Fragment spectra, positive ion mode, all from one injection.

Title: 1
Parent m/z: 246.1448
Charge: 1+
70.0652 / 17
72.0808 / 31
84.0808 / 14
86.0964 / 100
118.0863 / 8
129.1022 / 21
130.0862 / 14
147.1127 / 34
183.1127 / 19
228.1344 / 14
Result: Ion formula C10H20N3O4+; adduct and structure open. Class: Carboxylic acids and derivatives. Possibly formed in the source. Observed at 1.6 min.
Peak formulas, by exact mass: 228.1344: C10H18N3O3+ (loss of H2O); 183.1127: C9H15N2O2+ (loss of CH5NO2); 147.1127: C6H15N2O2+ (loss of C4H5NO2); 130.0862: C6H12NO2+ (loss of C4H8N2O2); 129.1022: C6H13N2O+ (loss of C4H7NO3); 118.0863: C5H12NO2+ (loss of C5H8N2O2); 86.0964: C5H12N+ (loss of C5H8N2O4); 84.0808: C5H10N+ (loss of C5H10N2O4); 72.0808: C4H10N+ (loss of C6H10N2O4); 70.0652: C4H8N+ (loss of C6H12N2O4)

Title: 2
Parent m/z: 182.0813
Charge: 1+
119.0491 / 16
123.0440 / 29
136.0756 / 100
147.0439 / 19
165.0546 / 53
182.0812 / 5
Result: [M+H]+, C9H11NO3, NC(Cc1ccc(O)cc1)C(=O)O, Tyrosine [level 2]. Observed at 1.4 min.
Peak formulas, by exact mass: 182.0812: C9H12NO3+ precursor; 165.0546: C9H9O3+ (loss of NH3); 147.0439: C9H7O2+ (loss of H2O + NH3); 136.0756: C8H10NO+ (loss of CH2O2); 123.0440: C7H7O2+ (loss of C2H5NO); 119.0491: C8H7O+ (loss of CH5NO2)

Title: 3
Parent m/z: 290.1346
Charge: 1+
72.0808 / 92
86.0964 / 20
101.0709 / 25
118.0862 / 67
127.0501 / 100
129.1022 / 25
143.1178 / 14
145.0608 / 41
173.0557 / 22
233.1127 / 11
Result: Likely formula C11H19N3O6 ([M+H]+, ion C11H20N3O6+). Observed at 1.4 min.
Chance of each structure for C11H19N3O6 [M+H]+: Gly-Asp-Val, CC(C)C(NC(=O)C(CC(=O)O)NC(=O)CN)C(=O)O (47%); other (53%)
Peak formulas, by exact mass: 233.1127: C9H17N2O5+ (loss of C2H3NO); 173.0557: C6H9N2O4+ (loss of C5H11NO2); 145.0608: C5H9N2O3+ (loss of C6H11NO3); 143.1178: C7H15N2O+ (loss of C4H5NO5); 129.1022: C6H13N2O+ (loss of C5H7NO5); 127.0501: C5H7N2O2+ (loss of C6H13NO4); 118.0862: C5H12NO2+ (loss of C6H8N2O4); 101.0709: C4H9N2O+ (loss of C7H11NO5); 86.0964: C5H12N+; 72.0808: C4H10N+

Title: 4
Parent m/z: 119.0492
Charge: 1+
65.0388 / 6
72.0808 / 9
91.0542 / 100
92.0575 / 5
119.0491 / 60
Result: Ion formula C8H7O+; adduct and structure open. Possibly formed in the source. Observed at 1.3 min.
Peak formulas, by exact mass: 119.0491: C8H7O+ precursor; 91.0542: C7H7+ (loss of CO); 65.0388: C5H5+ (loss of C3H2O)

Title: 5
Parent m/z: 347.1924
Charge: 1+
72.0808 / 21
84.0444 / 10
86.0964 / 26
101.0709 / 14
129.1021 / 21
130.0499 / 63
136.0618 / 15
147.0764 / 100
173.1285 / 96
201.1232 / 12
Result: Likely formula C14H26N4O6 ([M+H]+, ion C14H27N4O6+). Class: Polypeptides. Observed at 1.4 min.
Chance of each structure for C14H26N4O6 [M+H]+: Val-Thr-Gln, CC(C)C(N)C(=O)NC(C(=O)NC(CCC(N)=O)C(=O)O)C(C)O (14%); other (86%)
Peak formulas, by exact mass: 201.1232: C9H17N2O3+ (loss of C5H10N2O3); 173.1285: C8H17N2O2+ (loss of C6H10N2O4); 147.0764: C5H11N2O3+; 130.0499: C5H8NO3+; 129.1021: C6H13N2O+; 101.0709: C4H9N2O+; 86.0964: C5H12N+; 84.0444: C4H6NO+; 72.0808: C4H10N+

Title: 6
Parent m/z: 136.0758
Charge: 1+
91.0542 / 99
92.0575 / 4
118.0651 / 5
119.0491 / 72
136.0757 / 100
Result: Ion formula C8H10NO+; adduct and structure open. Possibly formed in the source. Observed at 1.4 min.
Peak formulas, by exact mass: 136.0757: C8H10NO+ precursor; 119.0491: C8H7O+ (loss of NH3); 118.0651: C8H8N+ (loss of H2O); 91.0542: C7H7+ (loss of CH3NO)

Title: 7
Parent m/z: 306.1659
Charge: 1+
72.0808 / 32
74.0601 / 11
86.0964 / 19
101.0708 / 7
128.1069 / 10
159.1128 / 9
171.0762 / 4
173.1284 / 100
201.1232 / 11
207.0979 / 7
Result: Likely formula C12H23N3O6 ([M+H]+, ion C12H24N3O6+). Observed at 1.4 min.
Chance of each structure for C12H23N3O6 [M+H]+: Thr-Val-Ser, CC(C)C(NC(=O)C(N)C(C)O)C(=O)NC(CO)C(=O)O (49%); other (51%)
Peak formulas, by exact mass: 207.0979: C7H15N2O5+ (loss of C5H9NO); 201.1232: C9H17N2O3+ (loss of C3H7NO3); 173.1284: C8H17N2O2+ (loss of C4H7NO4); 171.0762: C7H11N2O3+ (loss of C5H13NO3); 159.1128: C7H15N2O2+ (loss of C5H9NO4); 128.1069: C7H14NO+ (loss of C5H10N2O5); 101.0708: C4H9N2O+; 86.0964: C5H12N+; 74.0601: C3H8NO+; 72.0808: C4H10N+

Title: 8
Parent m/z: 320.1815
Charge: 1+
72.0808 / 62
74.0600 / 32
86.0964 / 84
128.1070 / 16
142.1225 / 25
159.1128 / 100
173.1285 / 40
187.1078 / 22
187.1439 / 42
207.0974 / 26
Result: Likely formula C13H25N3O6 ([M+H]+, ion C13H26N3O6+). Observed at 1.4 min.
Chance of each structure for C13H25N3O6 [M+H]+: Leu-Thr-Ser, CC(C)CC(N)C(=O)NC(C(=O)NC(CO)C(=O)O)C(C)O (13%); other (87%)
Peak formulas, by exact mass: 207.0974: C7H15N2O5+ (loss of C6H11NO); 187.1439: C9H19N2O2+ (loss of C4H7NO4); 187.1078: C8H15N2O3+ (loss of C5H11NO3); 173.1285: C8H17N2O2+ (loss of C5H9NO4); 159.1128: C7H15N2O2+ (loss of C6H11NO4); 142.1225: C8H16NO+ (loss of C5H10N2O5); 128.1070: C7H14NO+ (loss of C6H12N2O5); 86.0964: C5H12N+; 74.0600: C3H8NO+; 72.0808: C4H10N+

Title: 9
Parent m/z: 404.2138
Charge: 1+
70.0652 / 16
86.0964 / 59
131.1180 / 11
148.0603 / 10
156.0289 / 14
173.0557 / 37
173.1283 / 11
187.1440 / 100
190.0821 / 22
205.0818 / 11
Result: Likely formula C16H29N5O7 ([M+H]+, ion C16H30N5O7+). Class: Polypeptides. Observed at 1.7 min.
Chance of each structure for C16H29N5O7 [M+H]+: CC(C)CC(NC(=O)C(N)C(C)O)C(=O)NC(CC(N)=O)C(=O)NCC(=O)O (in silico) (8%); CCC(C)C(NC(=O)C(N)C(C)O)C(=O)NC(CC(N)=O)C(=O)NCC(=O)O (in silico) (4%); other (88%)
Peak formulas, by exact mass: 205.0818: C7H13N2O5+ (loss of C9H17N3O2); 190.0821: C6H12N3O4+; 187.1440: C9H19N2O2+; 173.1283: C8H17N2O2+; 173.0557: C6H9N2O4+; 156.0289: C6H6NO4+; 148.0603: C5H10NO4+; 131.1180: C6H15N2O+; 86.0964: C5H12N+; 70.0652: C4H8N+

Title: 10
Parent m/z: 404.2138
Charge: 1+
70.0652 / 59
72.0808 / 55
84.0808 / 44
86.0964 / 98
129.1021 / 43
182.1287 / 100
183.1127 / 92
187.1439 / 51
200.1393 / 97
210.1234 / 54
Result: Likely formula C16H29N5O7 ([M+H]+, ion C16H30N5O7+). Observed at 1.5 min.
Chance of each structure for C16H29N5O7 [M+H]+: CC(NC(=O)C(NC(=O)C(N)CCC(N)=O)C(C)C)C(=O)NC(CO)C(=O)O (in silico) (13%); other (87%)
Peak formulas, by exact mass: 210.1234: C10H16N3O2+ (loss of C6H14N2O5); 200.1393: C9H18N3O2+; 187.1439: C9H19N2O2+; 183.1127: C9H15N2O2+; 182.1287: C9H16N3O+; 129.1021: C6H13N2O+; 86.0964: C5H12N+; 84.0808: C5H10N+; 72.0808: C4H10N+; 70.0652: C4H8N+

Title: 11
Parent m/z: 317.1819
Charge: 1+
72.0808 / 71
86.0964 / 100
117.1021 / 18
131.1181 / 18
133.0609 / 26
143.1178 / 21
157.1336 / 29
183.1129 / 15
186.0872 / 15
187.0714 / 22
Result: Likely formula C13H24N4O5 ([M+H]+, ion C13H25N4O5+). Observed at 1.3 min.
Peak formulas, by exact mass: 187.0714: C7H11N2O4+ (loss of C6H14N2O); 186.0872: C7H12N3O3+ (loss of C6H13NO2); 183.1129: C9H15N2O2+ (loss of C4H10N2O3); 157.1336: C8H17N2O+ (loss of C5H8N2O4); 143.1178: C7H15N2O+ (loss of C6H10N2O4); 133.0609: C4H9N2O3+ (loss of C9H16N2O2); 131.1181: C6H15N2O+ (loss of C7H10N2O4); 117.1021: C5H13N2O+; 86.0964: C5H12N+; 72.0808: C4H10N+

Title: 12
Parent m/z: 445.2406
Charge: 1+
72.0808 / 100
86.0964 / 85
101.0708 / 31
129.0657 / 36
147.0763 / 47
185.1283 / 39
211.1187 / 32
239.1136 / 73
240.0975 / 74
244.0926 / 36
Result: Likely formula C18H32N6O7 ([M+H]+, ion C18H33N6O7+). Observed at 1.7 min.
Chance of each structure for C18H32N6O7 [M+H]+: CC(NC(=O)C(NC(=O)C(CCC(N)=O)NC(=O)C(N)CCC(N)=O)C(C)C)C(=O)O (in silico) (21%); other (79%)
Peak formulas, by exact mass: 244.0926: C9H14N3O5+; 240.0975: C10H14N3O4+; 239.1136: C10H15N4O3+; 211.1187: C9H15N4O2+; 185.1283: C9H17N2O2+; 147.0763: C5H11N2O3+; 129.0657: C5H9N2O2+; 101.0708: C4H9N2O+; 86.0964: C5H12N+; 72.0808: C4H10N+

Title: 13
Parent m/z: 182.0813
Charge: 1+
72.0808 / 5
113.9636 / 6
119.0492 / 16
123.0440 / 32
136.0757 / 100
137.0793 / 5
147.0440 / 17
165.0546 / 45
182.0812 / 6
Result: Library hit: Tyrosine; C9H11NO3; [M+H]+; NC(Cc1ccc(O)cc1)C(=O)O. (Carboxylic acids and derivatives). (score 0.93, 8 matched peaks). Observed at 1.7 min.
Peak formulas, by exact mass: 182.0812: C9H12NO3+ precursor; 165.0546: C9H9O3+ (loss of NH3); 147.0440: C9H7O2+ (loss of H2O + NH3); 136.0757: C8H10NO+ (loss of CH2O2); 123.0440: C7H7O2+ (loss of C2H5NO); 119.0492: C8H7O+ (loss of CH5NO2)

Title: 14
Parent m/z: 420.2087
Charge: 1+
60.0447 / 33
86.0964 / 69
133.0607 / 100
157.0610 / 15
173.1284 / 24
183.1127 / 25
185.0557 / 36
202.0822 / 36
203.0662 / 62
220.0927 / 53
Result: Likely formula C16H29N5O8 ([M+H]+, ion C16H30N5O8+). Class: Polypeptides. Observed at 1.5 min.
Chance of each structure for C16H29N5O8 [M+H]+: CC(C)CC(N)C(=O)NC(CO)C(=O)NC(CO)C(=O)NC(CC(N)=O)C(=O)O (in silico) (15%); CCC(C)C(N)C(=O)NC(CO)C(=O)NC(CO)C(=O)NC(CC(N)=O)C(=O)O (in silico) (3%); other (82%)
Peak formulas, by exact mass: 220.0927: C7H14N3O5+; 203.0662: C7H11N2O5+; 202.0822: C7H12N3O4+; 185.0557: C7H9N2O4+; 183.1127: C9H15N2O2+; 173.1284: C8H17N2O2+; 157.0610: C6H9N2O3+; 133.0607: C4H9N2O3+; 86.0964: C5H12N+; 60.0447: C2H6NO+

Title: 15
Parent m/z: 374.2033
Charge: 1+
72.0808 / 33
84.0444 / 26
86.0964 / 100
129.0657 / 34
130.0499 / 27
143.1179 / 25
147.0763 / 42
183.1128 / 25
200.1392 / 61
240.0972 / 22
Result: Likely formula C15H27N5O6 ([M+H]+, ion C15H28N5O6+). Class: Polypeptides. Observed at 1.6 min.
Peak formulas, by exact mass: 240.0972: C10H14N3O4+ (loss of C5H14N2O2); 200.1392: C9H18N3O2+ (loss of C6H10N2O4); 183.1128: C9H15N2O2+ (loss of C6H13N3O4); 147.0763: C5H11N2O3+; 143.1179: C7H15N2O+; 130.0499: C5H8NO3+; 129.0657: C5H9N2O2+; 86.0964: C5H12N+; 84.0444: C4H6NO+; 72.0808: C4H10N+

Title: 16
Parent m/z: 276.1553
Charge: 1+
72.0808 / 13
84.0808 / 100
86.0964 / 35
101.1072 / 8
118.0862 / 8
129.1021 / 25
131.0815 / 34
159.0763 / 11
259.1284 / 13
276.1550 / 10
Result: Ion formula C11H22N3O5+; adduct and structure open. Observed at 1.7 min.
Peak formulas, by exact mass: 276.1550: C11H22N3O5+ precursor; 259.1284: C11H19N2O5+ (loss of NH3); 159.0763: C6H11N2O3+ (loss of C5H11NO2); 131.0815: C5H11N2O2+ (loss of C6H11NO3); 129.1021: C6H13N2O+ (loss of C5H9NO4); 118.0862: C5H12NO2+ (loss of C6H10N2O3); 101.1072: C5H13N2+ (loss of C6H9NO5); 86.0964: C5H12N+ (loss of C6H10N2O5); 84.0808: C5H10N+ (loss of C6H12N2O5); 72.0808: C4H10N+

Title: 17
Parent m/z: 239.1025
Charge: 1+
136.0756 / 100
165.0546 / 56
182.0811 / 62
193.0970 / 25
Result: Neutral formula C11H14N2O4 ([M+H]+); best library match Gly-Tyr, SMILES NCC(O)=NC(Cc1ccc(O)cc1)C(=O)O. Isomers are not excluded. Observed at 1.7 min.
Peak formulas, by exact mass: 193.0970: C10H13N2O2+ (loss of CH2O2); 182.0811: C9H12NO3+ (loss of C2H3NO); 165.0546: C9H9O3+ (piece *C(Cc1ccc(O)cc1)C(=O)O); 136.0756: C8H10NO+ tyrosine immonium

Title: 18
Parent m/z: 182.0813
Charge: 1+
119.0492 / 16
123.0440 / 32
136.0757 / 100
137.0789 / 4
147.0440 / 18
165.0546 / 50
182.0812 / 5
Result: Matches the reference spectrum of Tyrosine. Formula C9H11NO3, ion [M+H]+, structure c1cc(CC(N)C(=O)O)ccc1O. (Organic acids and derivatives / Carboxylic acids and derivatives). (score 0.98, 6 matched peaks). Observed at 1.6 min.
Peak formulas, by exact mass: 182.0812: C9H12NO3+ precursor; 165.0546: C9H9O3+ (loss of NH3); 147.0440: C9H7O2+ (loss of H2O + NH3); 136.0757: C8H10NO+ (loss of CH2O2); 123.0440: C7H7O2+ (loss of C2H5NO); 119.0492: C8H7O+ (loss of CH5NO2)

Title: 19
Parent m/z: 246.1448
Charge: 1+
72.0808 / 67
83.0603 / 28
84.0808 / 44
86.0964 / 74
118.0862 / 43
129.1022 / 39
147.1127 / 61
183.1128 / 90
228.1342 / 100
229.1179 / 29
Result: Likely formula C10H19N3O4 ([M+H]+, ion C10H20N3O4+). Class: Carboxylic acids and derivatives. Observed at 1.5 min.
Peak formulas, by exact mass: 229.1179: C10H17N2O4+ (loss of NH3); 228.1342: C10H18N3O3+ (loss of H2O); 183.1128: C9H15N2O2+ (loss of CH5NO2); 147.1127: C6H15N2O2+ (loss of C4H5NO2); 129.1022: C6H13N2O+ (loss of C4H7NO3); 118.0862: C5H12NO2+ (loss of C5H8N2O2); 86.0964: C5H12N+ (loss of C5H8N2O4); 84.0808: C5H10N+ (loss of C5H10N2O4); 83.0603: C4H7N2+ (loss of C6H13NO4); 72.0808: C4H10N+ (loss of C6H10N2O4)

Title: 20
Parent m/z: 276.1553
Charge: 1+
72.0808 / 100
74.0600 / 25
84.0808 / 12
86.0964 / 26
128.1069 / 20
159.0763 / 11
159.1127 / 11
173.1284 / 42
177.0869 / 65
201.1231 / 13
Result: Likely formula C11H21N3O5 ([M+H]+, ion C11H22N3O5+). Class: Carboxylic acids and derivatives. Observed at 1.3 min.
Chance of each structure for C11H21N3O5 [M+H]+: Val-Thr-Gly, CC(C)C(N)C(=O)NC(C(=O)NCC(=O)O)C(C)O (44%); other (56%)
Peak formulas, by exact mass: 201.1231: C9H17N2O3+ (loss of C2H5NO2); 177.0869: C6H13N2O4+ (loss of C5H9NO); 173.1284: C8H17N2O2+ (loss of C3H5NO3); 159.1127: C7H15N2O2+ (loss of C4H7NO3); 159.0763: C6H11N2O3+ (loss of C5H11NO2); 128.1069: C7H14NO+ (loss of C4H8N2O4); 86.0964: C5H12N+ (loss of C6H10N2O5); 84.0808: C5H10N+ (loss of C6H12N2O5); 74.0600: C3H8NO+; 72.0808: C4H10N+

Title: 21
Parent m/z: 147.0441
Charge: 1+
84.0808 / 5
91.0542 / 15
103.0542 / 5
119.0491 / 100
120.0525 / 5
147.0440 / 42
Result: Ion formula C9H7O2+; adduct and structure open. Possibly formed in the source. Observed at 1.6 min.
Peak formulas, by exact mass: 147.0440: C9H7O2+ precursor; 119.0491: C8H7O+ (loss of CO); 103.0542: C8H7+ (loss of CO2); 91.0542: C7H7+ (loss of C2O2)

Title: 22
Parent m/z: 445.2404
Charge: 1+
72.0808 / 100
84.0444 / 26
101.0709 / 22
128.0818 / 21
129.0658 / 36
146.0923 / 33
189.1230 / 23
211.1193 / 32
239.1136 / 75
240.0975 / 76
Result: Likely formula C18H32N6O7 ([M+H]+, ion C18H33N6O7+). Observed at 1.6 min.
Chance of each structure for C18H32N6O7 [M+H]+: CC(NC(=O)C(NC(=O)C(CCC(N)=O)NC(=O)C(N)CCC(N)=O)C(C)C)C(=O)O (in silico) (21%); other (79%)
Peak formulas, by exact mass: 240.0975: C10H14N3O4+; 239.1136: C10H15N4O3+; 211.1193: C9H15N4O2+; 189.1230: C8H17N2O3+; 146.0923: C5H12N3O2+; 129.0658: C5H9N2O2+; 128.0818: C5H10N3O+; 101.0709: C4H9N2O+; 84.0444: C4H6NO+; 72.0808: C4H10N+

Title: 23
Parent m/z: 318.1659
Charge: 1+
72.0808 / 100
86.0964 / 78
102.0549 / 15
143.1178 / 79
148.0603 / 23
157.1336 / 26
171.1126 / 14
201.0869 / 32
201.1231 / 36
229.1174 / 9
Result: Likely formula C13H23N3O6 ([M+H]+, ion C13H24N3O6+). Class: Polypeptides. Observed at 1.7 min.
Chance of each structure for C13H23N3O6 [M+H]+: Val-Ala-Glu, CC(NC(=O)C(N)C(C)C)C(=O)NC(CCC(=O)O)C(=O)O (18%); other (82%)
Peak formulas, by exact mass: 229.1174: C10H17N2O4+ (loss of C3H7NO2); 201.1231: C9H17N2O3+ (loss of C4H7NO3); 201.0869: C8H13N2O4+ (loss of C5H11NO2); 171.1126: C8H15N2O2+ (loss of C5H9NO4); 157.1336: C8H17N2O+ (loss of C5H7NO5); 148.0603: C5H10NO4+ (loss of C8H14N2O2); 143.1178: C7H15N2O+ (loss of C6H9NO5); 102.0549: C4H8NO2+; 86.0964: C5H12N+; 72.0808: C4H10N+

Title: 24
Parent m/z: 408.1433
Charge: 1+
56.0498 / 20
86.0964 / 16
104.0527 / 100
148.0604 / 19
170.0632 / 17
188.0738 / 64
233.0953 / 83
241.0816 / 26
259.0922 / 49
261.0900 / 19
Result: Likely formula C15H25N3O8S ([M+H]+, ion C15H26N3O8S+). Observed at 1.7 min.
Chance of each structure for C15H25N3O8S [M+H]+: Met-Glu-Glu, CSCCC(N)C(=O)NC(CCC(=O)O)C(=O)NC(CCC(=O)O)C(=O)O (45%); other (55%)
Peak formulas, by exact mass: 261.0900: C10H17N2O4S+ (loss of C5H9NO4); 259.0922: C10H15N2O6+ (loss of C5H11NO2S); 241.0816: C10H13N2O5+ (loss of C5H13NO3S); 233.0953: C9H17N2O3S+ (loss of C6H9NO5); 188.0738: C8H14NO2S+; 170.0632: C8H12NOS+; 148.0604: C5H10NO4+; 104.0527: C4H10NS+; 86.0964: C5H12N+; 56.0498: C3H6N+

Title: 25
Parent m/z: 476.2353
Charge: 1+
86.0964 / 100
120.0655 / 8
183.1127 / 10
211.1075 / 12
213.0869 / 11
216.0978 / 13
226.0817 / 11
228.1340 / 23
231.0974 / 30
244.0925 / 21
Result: Likely formula C19H33N5O9 ([M+H]+, ion C19H34N5O9+). Class: Polypeptides. Observed at 1.6 min.
Chance of each structure for C19H33N5O9 [M+H]+: CCC(C)C(N)C(=O)NC(CC(N)=O)C(=O)NC(CCC(=O)O)C(=O)NC(C(=O)O)C(C)O (in silico) (16%); other (84%)
Peak formulas, by exact mass: 244.0925: C9H14N3O5+; 231.0974: C9H15N2O5+; 228.1340: C10H18N3O3+; 226.0817: C9H12N3O4+; 216.0978: C8H14N3O4+; 213.0869: C9H13N2O4+; 211.1075: C10H15N2O3+; 183.1127: C9H15N2O2+; 120.0655: C4H10NO3+; 86.0964: C5H12N+

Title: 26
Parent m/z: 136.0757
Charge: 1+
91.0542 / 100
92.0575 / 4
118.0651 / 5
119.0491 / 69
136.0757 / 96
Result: Ion formula C8H10NO+; adduct and structure open. Possibly formed in the source. Observed at 1.5 min.
Peak formulas, by exact mass: 136.0757: C8H10NO+ precursor; 119.0491: C8H7O+ (loss of NH3); 118.0651: C8H8N+ (loss of H2O); 91.0542: C7H7+ (loss of CH3NO)

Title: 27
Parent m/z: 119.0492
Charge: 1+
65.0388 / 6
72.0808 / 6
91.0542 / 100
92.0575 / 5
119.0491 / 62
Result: Ion formula C8H7O+; adduct and structure open. Possibly formed in the source. Observed at 1.5 min.
Peak formulas, by exact mass: 119.0491: C8H7O+ precursor; 91.0542: C7H7+ (loss of CO); 65.0388: C5H5+ (loss of C3H2O)

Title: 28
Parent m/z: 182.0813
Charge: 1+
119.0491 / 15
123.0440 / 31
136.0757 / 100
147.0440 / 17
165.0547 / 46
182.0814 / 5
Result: [M+H]+ of Tyrosine (C9H11NO3); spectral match. NC(Cc1ccc(O)cc1)C(=O)O Regioisomers cannot be ruled out by MS2. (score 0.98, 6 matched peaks). Observed at 1.5 min.
Peak formulas, by exact mass: 182.0814: C9H12NO3+ precursor; 165.0547: C9H9O3+ (loss of NH3); 147.0440: C9H7O2+ (loss of H2O + NH3); 136.0757: C8H10NO+ (loss of CH2O2); 123.0440: C7H7O2+ (loss of C2H5NO); 119.0491: C8H7O+ (loss of CH5NO2)

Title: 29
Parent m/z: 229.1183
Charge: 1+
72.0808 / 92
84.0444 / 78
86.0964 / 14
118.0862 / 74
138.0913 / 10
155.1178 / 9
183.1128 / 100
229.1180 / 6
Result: Ion formula C10H17N2O4+; adduct and structure open. Class: Carboxylic acids and derivatives. Observed at 1.3 min.
Chance of each structure for C10H16N2O4 [M+H]+: Pyroglutamylvaline, CC(C)C(NC(=O)C1CCC(=O)N1)C(=O)O (29%); 3-(3,6-dioxo-5-propan-2-ylpiperazin-2-yl)propanoic acid, CC(C)C1NC(=O)C(CCC(=O)O)NC1=O (7%); other (64%)
Peak formulas, by exact mass: 229.1180: C10H17N2O4+ precursor; 183.1128: C9H15N2O2+ (loss of CH2O2); 155.1178: C8H15N2O+ (loss of C2H2O3); 138.0913: C8H12NO+ (loss of C2H5NO3); 118.0862: C5H12NO2+ (loss of C5H5NO2); 86.0964: C5H12N+ (loss of C5H5NO4); 84.0444: C4H6NO+ (loss of C6H11NO3); 72.0808: C4H10N+ (loss of C6H7NO4)

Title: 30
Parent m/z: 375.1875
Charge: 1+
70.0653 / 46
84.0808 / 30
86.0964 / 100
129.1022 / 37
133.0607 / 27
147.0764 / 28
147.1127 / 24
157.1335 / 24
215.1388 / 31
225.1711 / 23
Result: Likely formula C15H26N4O7 ([M+H]+, ion C15H27N4O7+). Observed at 1.3 min.
Peak formulas, by exact mass: 225.1711: C11H21N4O+ (loss of C4H6O6); 215.1388: C10H19N2O3+ (loss of C5H8N2O4); 157.1335: C8H17N2O+; 147.1127: C6H15N2O2+; 147.0764: C5H11N2O3+; 133.0607: C4H9N2O3+; 129.1022: C6H13N2O+; 86.0964: C5H12N+; 84.0808: C5H10N+; 70.0653: C4H8N+

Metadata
Study organism: Mammalia
Acquired on: Q Exactive
Material: in vitro digested food
Method: LC-MS/MS, Q Exactive, DDA
Extract: 50% methanol
Project: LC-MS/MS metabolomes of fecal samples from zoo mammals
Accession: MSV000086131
